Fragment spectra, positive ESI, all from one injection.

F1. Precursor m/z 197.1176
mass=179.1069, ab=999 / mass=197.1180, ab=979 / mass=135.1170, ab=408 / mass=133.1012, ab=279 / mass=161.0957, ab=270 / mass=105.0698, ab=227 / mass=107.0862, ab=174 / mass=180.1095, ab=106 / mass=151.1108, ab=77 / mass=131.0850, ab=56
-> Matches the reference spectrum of Loliolide. Formula C11H16O3, ion [M+H]+, structure C1(=O)C=C2C(C)(C)CC(O)CC2(C)O1. Compound class: Organoheterocyclic compounds / Benzofurans. Elutes at 166 s.
Fragment ions: 105.0698: C8H9+ (C3H8O3 lost); 107.0862: C8H11+ (C3H6O3 lost); 131.0850: C10H11+ (CH6O3 lost); 133.1012: C10H13+ (CH2O2 + H2O lost); 135.1170: C10H15+ (CH2O3 lost); 151.1108: C10H15O+ (CH2O2 lost); 161.0957: C11H13O+ (2 H2O lost); 179.1069: C11H15O2+ (H2O lost); 197.1180: precursor

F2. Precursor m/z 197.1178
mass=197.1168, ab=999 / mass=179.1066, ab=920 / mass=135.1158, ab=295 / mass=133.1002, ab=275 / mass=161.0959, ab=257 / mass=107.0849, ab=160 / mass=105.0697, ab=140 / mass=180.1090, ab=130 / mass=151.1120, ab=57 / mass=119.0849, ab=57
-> The ion is C11H17O3+. Likely class: Benzofurans. Confidence 1.00. Elutes at 169 s.
Fragment ions: 105.0697: C8H9+ (C3H8O3 lost); 107.0849: C8H11+ (C3H6O3 lost); 119.0849: C9H11+ (C2H6O3 lost); 133.1002: C10H13+ (CH2O2 + H2O lost); 135.1158: C10H15+ (CH2O3 lost); 151.1120: C10H15O+ (CH2O2 lost); 161.0959: C11H13O+ (2 H2O lost); 179.1066: C11H15O2+ (H2O lost); 197.1168: precursor

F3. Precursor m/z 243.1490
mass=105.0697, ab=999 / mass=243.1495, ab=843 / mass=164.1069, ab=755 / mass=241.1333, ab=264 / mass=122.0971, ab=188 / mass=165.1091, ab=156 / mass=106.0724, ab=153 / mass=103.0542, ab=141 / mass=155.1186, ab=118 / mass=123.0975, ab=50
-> C15H19N2O+; most likely C15H18N2O as [M+H]+. No structure assigned. Confidence 0.80. Elutes at 170 s.
Fragment ions: 103.0542: C8H7+ (C7H12N2O lost); 105.0697: C8H9+ (C7H10N2O lost); 122.0971: C8H12N+ (C7H7NO lost); 155.1186: C8H15N2O+ (C7H4 lost); 164.1069: C10H14NO+ (C5H5N lost); 243.1495: precursor

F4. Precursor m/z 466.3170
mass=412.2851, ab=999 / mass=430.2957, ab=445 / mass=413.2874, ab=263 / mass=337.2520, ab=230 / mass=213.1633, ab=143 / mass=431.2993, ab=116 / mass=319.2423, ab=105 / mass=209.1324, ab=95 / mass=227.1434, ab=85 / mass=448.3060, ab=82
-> [M+H]+, C26H43NO6, CC(CCC(O)=NCC(=O)O)C1CCC2C3C(O)CC4CC(O)CCC4(C)C3CC(O)C12C, glycocholic acid [level 2]. (Lipids and lipid-like molecules / Steroids and steroid derivatives). Elutes at 181 s.
Fragment ions: 209.1324: C16H17+; 213.1633: C16H21+; 227.1434: C16H19O+; 319.2423: C24H31+ (C2H13NO6 lost); 337.2520: C24H33O+ (C2H11NO5 lost); 412.2851: C26H38NO3+ (3 H2O lost); 430.2957: C26H40NO4+ (2 H2O lost); 448.3060: C26H42NO5+ (H2O lost)

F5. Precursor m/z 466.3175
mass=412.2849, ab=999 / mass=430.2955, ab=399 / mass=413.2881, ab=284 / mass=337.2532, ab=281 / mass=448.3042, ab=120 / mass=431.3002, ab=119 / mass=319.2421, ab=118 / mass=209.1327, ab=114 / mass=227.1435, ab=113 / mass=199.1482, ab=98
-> [M+H]+, C26H43NO6, CC(CCC(O)=NCC(=O)O)C1CCC2C3C(O)CC4CC(O)CCC4(C)C3CC(O)C12C, glycocholic acid [level 2]. Elutes at 183 s.
Fragment ions: 199.1482: C15H19+; 209.1327: C16H17+; 227.1435: C16H19O+; 319.2421: C24H31+ (C2H13NO6 lost); 337.2532: C24H33O+ (C2H11NO5 lost); 412.2849: C26H38NO3+ (3 H2O lost); 430.2955: C26H40NO4+ (2 H2O lost); 448.3042: C26H42NO5+ (H2O lost)

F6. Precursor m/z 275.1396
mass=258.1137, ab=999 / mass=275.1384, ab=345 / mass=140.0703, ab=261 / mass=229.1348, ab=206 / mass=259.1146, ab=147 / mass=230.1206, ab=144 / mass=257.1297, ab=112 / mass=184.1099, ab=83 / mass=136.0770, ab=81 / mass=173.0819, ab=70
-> The ion is C15H19N2O3+. Confidence 0.98. Elutes at 184 s.
Fragment ions: 140.0703: C7H10NO2+ (C8H9NO lost); 229.1348: C14H17N2O+ (CH2O2 lost); 257.1297: C15H17N2O2+ (H2O lost); 258.1137: C15H16NO3+ (NH3 lost); 275.1384: precursor

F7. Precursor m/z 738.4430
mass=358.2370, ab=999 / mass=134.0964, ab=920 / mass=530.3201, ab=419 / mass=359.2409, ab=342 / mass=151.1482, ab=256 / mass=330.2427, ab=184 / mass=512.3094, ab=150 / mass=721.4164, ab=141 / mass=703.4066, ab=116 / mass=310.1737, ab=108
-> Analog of Carmabin B (COc1ccc(CC(C(N)=O)N(C)C(=O)C(C)N(C)C(=O)C(C)NC(=O)C(Cc2ccccc2)N(C)C(=O)C(C)CC(C)CCCCC(C)=O)cc1); mass difference +15.9949, +O. Likely C40H59N5O8, observed as [M+H]+. The link is tentative. Elutes at 213 s.
Fragment ions: 134.0964: C9H12N+; 151.1482: C11H19+; 330.2427: C21H32NO2+; 358.2370: C22H32NO3+; 721.4164: C40H57N4O8+ (NH3 lost)

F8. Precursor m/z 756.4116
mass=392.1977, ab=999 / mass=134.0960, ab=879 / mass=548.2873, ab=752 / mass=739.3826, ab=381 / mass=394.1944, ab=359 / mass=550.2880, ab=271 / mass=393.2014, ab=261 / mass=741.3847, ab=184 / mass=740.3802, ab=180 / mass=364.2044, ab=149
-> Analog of Carmabin B (COc1ccc(CC(C(N)=O)N(C)C(=O)C(C)N(C)C(=O)C(C)NC(=O)C(Cc2ccccc2)N(C)C(=O)C(C)CC(C)CCCCC(C)=O)cc1); mass difference +33.9610, +Cl -H. That gives C40H58ClN5O7 ([M+H]+). The formula is firmer than the structure. Elutes at 266 s.
Fragment ions: 134.0960: C9H12N+; 739.3826: C40H56ClN4O7+ (NH3 lost); 741.3847: C39H56ClN5O7+•

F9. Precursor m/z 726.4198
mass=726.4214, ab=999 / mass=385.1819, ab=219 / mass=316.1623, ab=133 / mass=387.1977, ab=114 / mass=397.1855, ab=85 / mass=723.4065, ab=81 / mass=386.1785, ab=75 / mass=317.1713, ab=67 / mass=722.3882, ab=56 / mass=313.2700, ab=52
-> No confident match or formula. Elutes at 358 s.

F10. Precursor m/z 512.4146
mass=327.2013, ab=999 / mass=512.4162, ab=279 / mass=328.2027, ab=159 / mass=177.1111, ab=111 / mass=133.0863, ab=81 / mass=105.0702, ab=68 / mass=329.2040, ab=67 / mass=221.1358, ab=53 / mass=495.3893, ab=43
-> C26H58NO8+; most likely C26H54O8 as [M+NH4]+. No structure assigned. Likely class: Organooxygen compounds. Confidence 0.93. Elutes at 382 s.
Fragment ions: 105.0702: C8H9+; 133.0863: C6H13O3+; 177.1111: C8H17O4+; 327.2013: C14H31O8+ (C12H27N lost); 495.3893: C26H55O8+ (NH3 lost); 512.4162: precursor
Ranked candidates for C26H54O8 [M+NH4]+: 0.18 Dodecylheptaglycol, CCCCCCCCCCCCOCCOCCOCCOCCOCCOCCOCCO; 0.07 CCCCCCCCCCC(C)OCCOCCOCCOCCOCCOCCOCCO (in silico); 0.06 CCCCCCCC(CCCC)OCCOCCOCCOCCOCCOCCOCCO; 0.69 none of these

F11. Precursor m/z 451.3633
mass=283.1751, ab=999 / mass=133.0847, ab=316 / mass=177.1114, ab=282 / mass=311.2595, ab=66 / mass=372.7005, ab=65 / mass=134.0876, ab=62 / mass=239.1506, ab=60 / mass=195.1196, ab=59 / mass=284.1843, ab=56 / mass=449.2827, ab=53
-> C24H51O7+; most likely C24H50O7 as [M+H]+. No structure assigned. Likely class: Organooxygen compounds. Confidence 0.99. Elutes at 385 s.
Fragment ions: 283.1751: C12H27O7+ (C12H24 lost)
Ranked candidates for C24H50O7 [M+H]+: 0.30 Hexaethylene glycol monododecyl ether, CCCCCCCCCCCCOCCOCCOCCOCCOCCOCCO; 0.06 CCCCCCCCCCC(C)OCCOCCOCCOCCOCCOCCO (in silico); 0.05 CC(C)CC(C)CC(CC(C)C)OCCOCCOCCOCCOCCOCCO; 0.59 none of these

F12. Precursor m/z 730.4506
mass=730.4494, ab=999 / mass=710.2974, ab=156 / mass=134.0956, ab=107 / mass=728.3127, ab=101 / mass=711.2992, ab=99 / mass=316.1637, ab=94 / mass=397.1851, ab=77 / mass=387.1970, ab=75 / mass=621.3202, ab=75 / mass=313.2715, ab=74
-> Not annotated. Elutes at 413 s.

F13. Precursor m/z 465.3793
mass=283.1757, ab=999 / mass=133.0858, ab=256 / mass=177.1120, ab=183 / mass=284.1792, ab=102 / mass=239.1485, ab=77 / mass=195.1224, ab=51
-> C25H53O7+; most likely C25H52O7 as [M+H]+. No structure assigned. Likely class: Organooxygen compounds. Confidence 0.98. Elutes at 427 s.
Fragment ions: 195.1224: C8H19O5+; 239.1485: C10H23O6+; 283.1757: C12H27O7+ (C13H26 lost)
Ranked candidates for C25H52O7 [M+H]+: 0.08 CCCCCCCCCCCCCOCCOCCOCCOCCOCCOCCO; 0.04 CCCCCCCCC(CCCC)OCCOCCOCCOCCOCCOCCO; 0.04 CCCCCCCC(CCCCC)OCCOCCOCCOCCOCCOCCO; 0.03 CCCCCCCCCCCC(C)OCCOCCOCCOCCOCCOCCO (in silico); 0.81 none of these

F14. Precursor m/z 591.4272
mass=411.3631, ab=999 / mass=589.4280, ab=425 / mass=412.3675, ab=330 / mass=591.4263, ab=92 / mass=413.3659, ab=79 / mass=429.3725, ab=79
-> C35H59O7+; most likely C35H58O7 as [M+H]+. No structure assigned. Confidence 0.93. Elutes at 464 s.
Fragment ions: 411.3631: C29H47O+ (C6H12O6 lost); 429.3725: C29H49O2+ (C6H10O5 lost); 591.4263: precursor
Ranked candidates for C35H58O7 [M+H]+: 0.47 CCC(CCC(C)C1CCC2C3C(=O)C=C4CC(OC5OC(CO)C(O)C(O)C5O)CCC4(C)C3CCC12C)C(C)C; 0.53 none of these

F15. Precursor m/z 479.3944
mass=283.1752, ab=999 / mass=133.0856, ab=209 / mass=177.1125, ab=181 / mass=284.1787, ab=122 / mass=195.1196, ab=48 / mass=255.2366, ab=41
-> C26H55O7+; most likely C26H54O7 as [M+H]+. No structure assigned. Confidence 0.93. Elutes at 465 s.
Fragment ions: 283.1752: C12H27O7+ (C14H28 lost)
Ranked candidates for C26H54O7 [M+H]+: 0.12 CCCCCCCCCCCCC(C)OCCOCCOCCOCCOCCOCCO (in silico); 0.12 3,6,9,12,15,18-Hexaoxadotriacontan-1-ol, CCCCCCCCCCCCCCOCCOCCOCCOCCOCCOCCO; 0.76 none of these

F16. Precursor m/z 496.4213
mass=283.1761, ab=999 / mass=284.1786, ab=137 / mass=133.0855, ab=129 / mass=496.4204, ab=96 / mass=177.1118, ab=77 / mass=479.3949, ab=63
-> C26H58NO7+; most likely C26H54O7 as [M+NH4]+. No structure assigned. Confidence 0.97. Elutes at 466 s.
Fragment ions: 283.1761: C12H27O7+; 479.3949: C26H55O7+ (NH3 lost); 496.4204: precursor
Ranked candidates for C26H54O7 [M+NH4]+: 0.28 3,6,9,12,15,18-Hexaoxadotriacontan-1-ol, CCCCCCCCCCCCCCOCCOCCOCCOCCOCCOCCO; 0.05 CCCCCCCCCCCCC(C)OCCOCCOCCOCCOCCOCCO (in silico); 0.67 none of these

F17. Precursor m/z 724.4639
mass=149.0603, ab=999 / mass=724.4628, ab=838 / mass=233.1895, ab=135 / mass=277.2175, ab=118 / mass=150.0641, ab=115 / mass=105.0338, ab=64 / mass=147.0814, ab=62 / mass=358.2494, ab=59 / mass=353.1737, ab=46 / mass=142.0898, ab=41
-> C39H66NO11+; most likely C39H62O11 as [M+NH4]+. No structure assigned. Likely class: Benzene and substituted derivatives. Confidence 0.97. Elutes at 471 s.
Fragment ions: 105.0338: C7H5O+; 147.0814: C10H11O+; 149.0603: C9H9O2+; 233.1895: C16H25O+; 277.2175: C18H29O2+; 353.1737: C22H25O4+; 724.4628: precursor
Ranked candidates for C39H62O11 [M+NH4]+: 0.43 CCCCCCCCc1ccc(OCCOCCOCCOCCOCCOCCOCCOCCOCCOC(=O)c2ccccc2)cc1; 0.08 CC(C)(C)CC(C)(C)c1ccc(OCCOCCOCCOCCOCCOCCOCCOCCOCCOC(=O)c2ccccc2)cc1 (in silico); 0.49 none of these

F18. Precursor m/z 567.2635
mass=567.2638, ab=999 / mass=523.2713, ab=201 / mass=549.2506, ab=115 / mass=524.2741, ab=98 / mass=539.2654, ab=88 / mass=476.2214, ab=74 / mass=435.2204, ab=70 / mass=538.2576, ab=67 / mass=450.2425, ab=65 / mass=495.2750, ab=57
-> C33H35N4O5+; most likely C33H34N4O5 as [M+H]+. No structure assigned. Likely class: Tetrapyrroles and derivatives. Confidence 0.95. Elutes at 472 s.
Fragment ions: 435.2204: C28H27N4O+ (C5H8O4 lost); 450.2425: C31H32NO2+ (C2H3N3O3 lost); 476.2214: C32H30NO3+ (CH5N3O2 lost); 495.2750: C31H35N4O2+ (C2O3 lost); 523.2713: C32H35N4O3+ (CO2 lost); 538.2576: C32H34N4O4+•; 539.2654: C32H35N4O4+ (CO lost); 549.2506: C33H33N4O4+ (H2O lost); 567.2638: precursor

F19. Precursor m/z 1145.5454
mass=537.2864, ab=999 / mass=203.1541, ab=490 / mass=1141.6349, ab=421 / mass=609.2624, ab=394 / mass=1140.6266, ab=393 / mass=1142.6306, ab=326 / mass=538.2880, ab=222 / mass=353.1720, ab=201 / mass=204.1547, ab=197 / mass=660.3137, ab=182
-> No annotation. Elutes at 496 s.

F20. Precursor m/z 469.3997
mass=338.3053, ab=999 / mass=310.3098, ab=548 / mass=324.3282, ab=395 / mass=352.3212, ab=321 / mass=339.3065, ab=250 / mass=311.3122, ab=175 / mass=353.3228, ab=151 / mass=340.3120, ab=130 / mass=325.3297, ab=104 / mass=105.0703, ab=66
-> C27H53N2O4+; most likely C27H52N2O4 as [M+H]+. No structure assigned. Confidence 0.97. Elutes at 511 s.
Fragment ions: 105.0703: C8H9+; 310.3098: C20H40NO+ (C7H13NO3 lost); 324.3282: C21H42NO+ (C6H11NO3 lost); 338.3053: C21H40NO2+ (C6H13NO2 lost); 352.3212: C22H42NO2+ (C5H11NO2 lost)

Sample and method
Source: Cyanobacteria
Instrument: maXis
Study: Cyanobacteria Plate 32 33 34
MassIVE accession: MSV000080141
